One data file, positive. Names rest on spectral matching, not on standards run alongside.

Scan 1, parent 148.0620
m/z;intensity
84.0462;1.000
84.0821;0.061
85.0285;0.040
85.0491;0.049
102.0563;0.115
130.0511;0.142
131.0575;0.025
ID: [M+H]+, C5H9NO4, NC(CCC(=O)O)C(=O)O, glutamic acid [level 2]. Belongs to Organic acids and derivatives / Carboxylic acids and derivatives. Eluted at 25 s.
Peak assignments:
  m/z 130.0511 C5H8NO3+ (H2O lost)
  m/z 102.0563 C4H8NO2+ (CH2O2 lost)
  m/z 85.0285 C4H5O2+ (CH5NO2 lost)
  m/z 84.0462 C4H6NO+ (CH2O2 + H2O lost)

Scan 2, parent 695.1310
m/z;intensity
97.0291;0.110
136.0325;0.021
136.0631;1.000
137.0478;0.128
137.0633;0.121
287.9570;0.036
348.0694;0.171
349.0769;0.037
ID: Composition C20H29N10O14P2+; not identified further. Likely class: Purine nucleotides. Estimated probability 0.99. Eluted at 28 s.
Peak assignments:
  m/z 97.0291 C5H5O2+
Structure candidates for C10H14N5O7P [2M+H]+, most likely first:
  adenosine 5'-monophosphate, Nc1ncnc2c1ncn2C1OC(COP(=O)(O)O)C(O)C1O 0.30
  something else 0.70

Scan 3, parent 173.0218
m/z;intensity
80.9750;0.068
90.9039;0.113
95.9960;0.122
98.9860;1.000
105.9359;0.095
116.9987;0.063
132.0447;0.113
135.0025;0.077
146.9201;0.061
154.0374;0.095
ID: Likely formula C3H9O6P ([M+H]+, ion C3H10O6P+). Estimated probability 0.99. Eluted at 29 s.
Peak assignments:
  m/z 98.9860 H4O4P+ (C3H6O2 lost)
  m/z 80.9750 H2O3P+ (C3H8O3 lost)
Structure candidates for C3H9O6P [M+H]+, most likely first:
  Glycerol 3-phosphate, O=P(O)(O)OCC(O)CO 0.32
  Glycerol 2-phosphate, O=P(O)(O)OC(CO)CO 0.06
  something else 0.62

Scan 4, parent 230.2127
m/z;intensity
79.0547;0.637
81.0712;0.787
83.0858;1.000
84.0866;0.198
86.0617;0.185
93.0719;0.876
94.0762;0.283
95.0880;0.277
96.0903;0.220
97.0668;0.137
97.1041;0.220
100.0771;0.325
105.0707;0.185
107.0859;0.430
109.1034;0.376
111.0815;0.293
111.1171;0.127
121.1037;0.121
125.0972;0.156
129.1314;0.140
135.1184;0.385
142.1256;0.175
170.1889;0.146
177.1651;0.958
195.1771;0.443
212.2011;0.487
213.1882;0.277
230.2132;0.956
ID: Composition C13H28NO2+; not identified further. Estimated probability 1.00. Eluted at 165 s.
Peak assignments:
  m/z 230.2132 C13H28NO2+ (precursor)
  m/z 213.1882 C13H25O2+ (NH3 lost)
  m/z 195.1771 C13H23O+ (H2O + NH3 lost)
  m/z 177.1651 C13H21+ (2 H2O + NH3 lost)
  m/z 135.1184 C10H15+ (C3H13NO2 lost)
  m/z 125.0972 C8H13O+
  m/z 121.1037 C9H13+
  m/z 111.1171 C8H15+
  m/z 111.0815 C7H11O+
  m/z 109.1034 C8H13+
  m/z 107.0859 C8H11+
  m/z 105.0707 C8H9+
  m/z 100.0771 C5H10NO+
  m/z 97.0668 C6H9O+
  m/z 93.0719 C7H9+
  m/z 86.0617 C4H8NO+
  m/z 83.0858 C6H11+
  m/z 81.0712 C6H9+
  m/z 79.0547 C6H7+
Structure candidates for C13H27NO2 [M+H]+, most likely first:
  13-amino-tridecanoic acid, NCCCCCCCCCCCCC(=O)O 0.15
  12-aminotridecanoic acid, CC(N)CCCCCCCCCCC(=O)O 0.13
  something else 0.72

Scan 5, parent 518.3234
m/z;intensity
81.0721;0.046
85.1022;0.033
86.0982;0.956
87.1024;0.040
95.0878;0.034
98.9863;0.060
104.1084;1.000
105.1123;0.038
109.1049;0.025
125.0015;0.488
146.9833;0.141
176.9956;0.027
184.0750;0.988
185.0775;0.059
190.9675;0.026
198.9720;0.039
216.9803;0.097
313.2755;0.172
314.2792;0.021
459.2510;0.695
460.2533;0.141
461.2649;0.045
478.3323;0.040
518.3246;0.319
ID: Tentative: LPC 16:0 (C24H50NO7P, [M+Na]+). Branching and the place of the chain on the backbone are not determined. Eluted at 205 s.
Peak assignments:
  m/z 518.3246 C24H50NNaO7P+ (precursor)
  m/z 459.2510 C21H41NaO7P+ (C3H9N lost)
  m/z 313.2755 C19H37O3+
  m/z 146.9833 C2H5NaO4P+
  m/z 104.1084 C5H14NO+
  m/z 95.0878 C7H11+
  m/z 86.0982 C5H12N+
  m/z 85.1022 C6H13+

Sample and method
Sample origin: Mus musculus
Mass spectrometer: maXis
Material: heart tissue
Health: uninfected control
Dataset: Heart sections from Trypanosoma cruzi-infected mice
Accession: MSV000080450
